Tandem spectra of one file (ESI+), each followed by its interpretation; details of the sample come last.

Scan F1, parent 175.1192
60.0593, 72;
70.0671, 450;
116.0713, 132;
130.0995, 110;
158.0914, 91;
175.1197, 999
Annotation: Neutral formula C6H14N4O2 ([M+H]+); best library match Arginine, SMILES C(CCC(N)C(=O)O)NC(=N)N. Isomers are not excluded. (Organic acids and derivatives > Carboxylic acids and derivatives). RT 1.0 min.
Annotated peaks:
- m/z 116.0713 C5H10NO2+ from *CCCC(N)C(=O)O
- m/z 175.1197 C6H15N4O2+ precursor

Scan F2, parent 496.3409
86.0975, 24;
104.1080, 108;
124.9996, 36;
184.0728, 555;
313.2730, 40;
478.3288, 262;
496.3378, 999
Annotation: Lipid: LPC 16:0 (C24H50NO7P, [M+H]+). The spectrum gives chain length, not branching or attachment site. RT 1.6 min.
Annotated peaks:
- m/z 86.0975 C5H12N+
- m/z 104.1080 C5H14NO+
- m/z 124.9996 C2H6O4P+
- m/z 184.0728 C5H15NO4P+
- m/z 313.2730 C19H37O3+
- m/z 478.3288 C24H49NO6P+ (loss of H2O)
- m/z 496.3378 C24H51NO7P+ precursor

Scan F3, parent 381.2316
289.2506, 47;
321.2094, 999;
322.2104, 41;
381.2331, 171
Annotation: No annotation. RT 2.5 min.

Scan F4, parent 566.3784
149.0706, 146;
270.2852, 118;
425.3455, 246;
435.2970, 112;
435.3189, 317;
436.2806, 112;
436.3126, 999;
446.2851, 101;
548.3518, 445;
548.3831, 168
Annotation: No annotation. RT 2.5 min.

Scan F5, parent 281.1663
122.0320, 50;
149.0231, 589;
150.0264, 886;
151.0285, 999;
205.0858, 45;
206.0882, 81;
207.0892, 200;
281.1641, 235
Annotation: No confident match or formula. RT 11.8 min.

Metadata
Organism or sample type: Mus musculus
Sample metadata: treatment: high-fat diet plus streptozotocin, diet reversed to control; material: dorsal root ganglia; time: 24 weeks of age; strain: C57BL/6
Data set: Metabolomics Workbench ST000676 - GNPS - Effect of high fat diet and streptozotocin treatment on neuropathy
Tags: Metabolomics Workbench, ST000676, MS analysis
